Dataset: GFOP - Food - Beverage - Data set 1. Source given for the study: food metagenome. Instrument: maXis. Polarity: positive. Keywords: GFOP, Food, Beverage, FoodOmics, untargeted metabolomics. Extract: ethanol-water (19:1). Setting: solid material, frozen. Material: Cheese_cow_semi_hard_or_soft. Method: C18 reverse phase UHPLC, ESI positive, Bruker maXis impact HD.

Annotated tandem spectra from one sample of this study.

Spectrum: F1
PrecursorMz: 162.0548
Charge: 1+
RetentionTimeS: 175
162.0545 ... 8281 C9H8NO2+ (precursor)
154.0366 ... 356
145.0461 ... 774
144.0443 ... 8257 C9H6NO+
134.0582 ... 447
126.0329 ... 308
117.0575 ... 452
116.0491 ... 10000 C8H6N+
89.0387 ... 2028 C7H5+
C9H8NO2+; most likely C9H7NO2 as [M+H]+. No structure assigned. Class: Quinolines and derivatives.

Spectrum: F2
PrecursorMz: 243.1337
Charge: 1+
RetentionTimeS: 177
197.1284 ... 1454 C10H17N2O2+
152.1085 ... 555
141.0657 ... 603 C6H9N2O2+
132.1024 ... 3423 C6H14NO2+
86.0968 ... 5596 C5H12N+
85.0495 ... 591
84.0448 ... 10000 C4H6NO+
Ion formula C11H19N2O4+; adduct and structure open. Class: Carboxylic acids and derivatives.

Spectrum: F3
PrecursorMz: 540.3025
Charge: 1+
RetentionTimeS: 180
540.3060 ... 2546 C25H42N5O8+ (precursor)
423.2214 ... 383
344.1822 ... 1116 C15H26N3O6+
328.1703 ... 265
327.2149 ... 297
327.1745 ... 2002
326.1711 ... 7017 C15H24N3O5+
326.0767 ... 215
308.1596 ... 396
298.1755 ... 312
229.1178 ... 518 C10H17N2O4+
227.1007 ... 383
217.1431 ... 254
216.1424 ... 1103
215.1393 ... 10000 C10H19N2O3+
210.0934 ... 285
209.0917 ... 3328 C10H13N2O3+
201.1242 ... 446 C9H17N2O3+
199.1050 ... 349
198.1315 ... 1024
197.1288 ... 7295 C10H17N2O2+
182.0997 ... 213
181.0975 ... 1780 C9H13N2O2+
170.1364 ... 1506
169.1335 ... 9980 C9H17N2O+
136.0743 ... 233
118.0878 ... 505
70.0671 ... 605
C25H42N5O8+; most likely C25H41N5O8 as [M+H]+. No structure assigned.
Chance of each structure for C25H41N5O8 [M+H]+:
  CC(C)C(NC(=O)C1CCCN1C(=O)C(CCC(=O)O)NC(=O)C(NC(=O)C1CCCN1)C(C)C)C(=O)O (in silico), p=0.10
  not listed, p=0.90

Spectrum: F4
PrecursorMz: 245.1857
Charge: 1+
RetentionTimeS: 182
201.0506 ... 327
195.0343 ... 481
182.0964 ... 515
177.0219 ... 712
167.0732 ... 260
147.0797 ... 1114
132.1018 ... 948 C6H14NO2+
131.0544 ... 860
130.0501 ... 10000 C5H8NO3+
129.0644 ... 766
116.1080 ... 687
102.0544 ... 327
99.0823 ... 400
87.1003 ... 294
86.0969 ... 8179 C5H12N+
85.0476 ... 375
85.0294 ... 327
84.0450 ... 3784 C4H6NO+
C12H25N2O3+; most likely C12H24N2O3 as [M+H]+. No structure assigned. Class: Carboxylic acids and derivatives.

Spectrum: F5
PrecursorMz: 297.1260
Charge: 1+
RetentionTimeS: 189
287.1478 ... 2144
228.0997 ... 739
203.1144 ... 447
196.0289 ... 389
186.0911 ... 564 C12H12NO+
185.0987 ... 379
166.0843 ... 787
157.1087 ... 1268
132.0803 ... 569 C9H10N+
129.0985 ... 583
121.0813 ... 443
120.0805 ... 10000 C8H10N+
115.0866 ... 394
112.0873 ... 700
104.0521 ... 982 C4H10NS+
103.0537 ... 1785 C8H7+
70.0665 ... 394
C14H21N2O3S+; most likely C14H20N2O3S as [M+H]+. No structure assigned. Class: Carboxylic acids and derivatives.

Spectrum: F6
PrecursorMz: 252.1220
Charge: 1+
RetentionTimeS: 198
182.0796 ... 911
166.0575 ... 287
165.0553 ... 1952 C9H9O3+
147.0439 ... 1564 C9H7O2+
137.0784 ... 779
136.0754 ... 10000 C8H10NO+ tyrosine immonium
124.0466 ... 254
123.0436 ... 3879 C7H7O2+
121.0646 ... 311 C8H9O+
119.0494 ... 1761 C8H7O+
110.0716 ... 585
110.0537 ... 263
95.0489 ... 484 C6H7O+
91.0551 ... 952 C7H7+ benzyl/tropylium
Putatively Tyr-C4:0 (C13H17NO4, [M+H]+): CCCC(=O)NC(Cc1ccc(O)cc1)C(=O)O

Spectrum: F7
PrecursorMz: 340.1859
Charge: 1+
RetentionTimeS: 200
229.1525 ... 1202
210.0957 ... 770
209.0929 ... 2369 C10H13N2O3+
183.1509 ... 381
182.1013 ... 1199
181.0961 ... 10000 C9H13N2O2+
132.0999 ... 620
86.0962 ... 1753 C5H12N+
84.0453 ... 2764 C4H6NO+
70.0655 ... 2505 C4H8N+
C16H26N3O5+; most likely C16H25N3O5 as [M+H]+. No structure assigned. Class: Polypeptides.
Chance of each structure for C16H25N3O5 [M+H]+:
  CCC(C)C(NC(=O)C1CCCN1C(=O)C1CCC(=O)N1)C(=O)O (in silico), p=0.06
  CC(C)CC(NC(=O)C1CCCN1C(=O)C1CCC(=O)N1)C(=O)O (in silico), p=0.04
  not listed, p=0.90

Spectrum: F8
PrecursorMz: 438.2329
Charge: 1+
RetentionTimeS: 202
324.1738 ... 362
323.1693 ... 832 C15H23N4O4+
295.1780 ... 335
253.1322 ... 431
229.1542 ... 269
226.1049 ... 531
223.1061 ... 2040
214.1249 ... 645
213.1224 ... 5356 C10H17N2O3+
213.0890 ... 276
211.0910 ... 469
210.0866 ... 8423 C9H12N3O3+
199.1836 ... 352
197.1282 ... 555 C10H17N2O2+
183.0926 ... 1160
182.0914 ... 10000 C8H12N3O2+
166.0605 ... 283
156.0767 ... 590 C6H10N3O2+
136.0722 ... 587 C3H10N3O3+
116.0694 ... 1252
110.0702 ... 3254 C5H8N3+
86.0978 ... 486
70.0665 ... 266
C20H32N5O6+; most likely C20H31N5O6 as [M+H]+. No structure assigned. Class: Polypeptides.
Chance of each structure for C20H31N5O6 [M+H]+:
  CC(C)CC(NC(=O)C(Cc1cnc[nH]1)NC(=O)C(C)O)C(=O)N1CCCC1C(=O)O (in silico), p=0.05
  CCC(C)C(NC(=O)C(Cc1cnc[nH]1)NC(=O)C(C)O)C(=O)N1CCCC1C(=O)O (in silico), p=0.05
  not listed, p=0.90

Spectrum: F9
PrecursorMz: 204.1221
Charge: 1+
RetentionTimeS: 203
158.1164 ... 1765 C8H16NO2+
132.1016 ... 700 C6H14NO2+
120.0810 ... 1389 C8H10N+
103.0538 ... 481 C8H7+
87.0997 ... 250
86.0965 ... 10000 C5H12N+
69.0704 ... 228
Ion formula C9H18NO4+; adduct and structure open. Class: Carboxylic acids and derivatives.

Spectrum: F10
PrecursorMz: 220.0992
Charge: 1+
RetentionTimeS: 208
173.0981 ... 262
172.0956 ... 2803 C8H14NO3+
152.0511 ... 262
151.0614 ... 757
150.0571 ... 5952
135.0274 ... 443
134.0345 ... 402
133.0312 ... 10000 C5H9O2S+
130.0607 ... 277
127.0920 ... 492
126.0903 ... 4207 C7H12NO+
120.0752 ... 280
105.0530 ... 470
105.0358 ... 417
104.0528 ... 7988 C4H10NS+
102.0547 ... 1763 C4H8NO2+
96.0804 ... 1333 C6H10N+
87.0260 ... 529 C4H7S+
74.0256 ... 368
61.0131 ... 1389
[M+H]+ of Met-C4:0 (C9H17NO3S); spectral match. C(CSC)C(NC(=O)CCC)C(=O)O

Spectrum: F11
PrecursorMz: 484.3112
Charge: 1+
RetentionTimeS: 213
484.3087 ... 484 C23H42N5O6+ (precursor)
395.2216 ... 254
385.2439 ... 363
339.2396 ... 370
273.1601 ... 828
272.1591 ... 6426 C12H22N3O4+
270.1786 ... 388
255.1336 ... 612 C12H19N2O4+
254.1484 ... 555 C12H20N3O3+
226.1543 ... 663 C11H20N3O2+
216.1410 ... 1602
215.1374 ... 10000
213.1588 ... 1210 C11H21N2O2+
185.1637 ... 1958 C10H21N2O+
181.0957 ... 233
171.1150 ... 286
169.1295 ... 320
156.0837 ... 429
155.0812 ... 4746 C7H11N2O2+
128.0888 ... 460
127.0867 ... 3433 C6H11N2O+
86.0978 ... 547
72.0817 ... 220
70.0663 ... 540
C23H42N5O6+; most likely C23H41N5O6 as [M+H]+. No structure assigned. Class: Polypeptides.
Chance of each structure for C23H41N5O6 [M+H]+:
  CC(C)CC(NC(=O)C(N)C(C)C)C(=O)NCC(=O)N1CCCC1C(=O)NC(C(=O)O)C(C)C, p=0.47
  CCC(C)C(NC(=O)C(N)C(C)C)C(=O)NCC(=O)N1CCCC1C(=O)NC(C(=O)O)C(C)C (in silico), p=0.04
  CCC(C)C(N)C(=O)NC(C(=O)NCC(=O)N1CCCC1C(=O)NC(C(=O)O)C(C)C)C(C)C (in silico), p=0.04
  not listed, p=0.45

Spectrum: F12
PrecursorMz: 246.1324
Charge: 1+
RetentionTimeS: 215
149.0588 ... 580 C9H9O2+
148.0596 ... 4795 C5H10NO4+
130.0489 ... 10000 C5H8NO3+
125.1070 ... 528
120.0775 ... 818
103.0542 ... 703 C8H7+
102.0549 ... 3706 C4H8NO2+
99.0813 ... 715 C6H11O+
84.0442 ... 7354 C4H6NO+
[M+H]+, C11H19NO5, CCCCCC(=O)NC(CCC(=O)O)C(=O)O, Glu-C6:0 [level 2]

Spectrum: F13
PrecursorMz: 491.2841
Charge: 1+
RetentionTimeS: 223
236.1454 ... 293
235.1426 ... 1267 C13H19N2O2+
231.1568 ... 207
230.1558 ... 1326
229.1536 ... 10000 C11H21N2O3+
213.1219 ... 516 C10H17N2O3+
183.1471 ... 414
137.0784 ... 375
136.0750 ... 4026 C8H10NO+
120.0802 ... 248
70.0652 ... 974 C4H8N+
Ion formula C25H39N4O6+; adduct and structure open. Class: Carboxylic acids and derivatives.

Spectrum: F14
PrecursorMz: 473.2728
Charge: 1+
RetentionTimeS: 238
473.2720 ... 793 C25H37N4O5+ (precursor)
361.1919 ... 2024
360.1876 ... 4958
326.2050 ... 645 C16H28N3O4+
308.1956 ... 490 C16H26N3O3+
274.1539 ... 542 C15H20N3O2+
264.1409 ... 1702
263.1378 ... 10000 C14H19N2O3+
245.1271 ... 522 C14H17N2O2+
229.1550 ... 567 C11H21N2O3+
226.1532 ... 497
226.1219 ... 574 C15H16NO+
217.1332 ... 767 C13H17N2O+
213.1220 ... 993 C10H17N2O3+
212.1491 ... 600
211.1414 ... 2043
185.1623 ... 509
183.1478 ... 2037 C10H19N2O+
169.1339 ... 1154 C9H17N2O+
155.0852 ... 922 C12H11+
129.0994 ... 999
120.0805 ... 1599 C8H10N+
86.0966 ... 1509 C5H12N+
70.0674 ... 1786
C25H37N4O5+; most likely C25H36N4O5 as [M+H]+. No structure assigned. Class: Polypeptides.
Chance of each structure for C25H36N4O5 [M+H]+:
  CCC(C)C(N)C(=O)N1CCCC1C(=O)N1CCCC1C(=O)NC(Cc1ccccc1)C(=O)O (in silico), p=0.06
  CC(C)CC(N)C(=O)N1CCCC1C(=O)N1CCCC1C(=O)NC(Cc1ccccc1)C(=O)O (in silico), p=0.05
  not listed, p=0.89
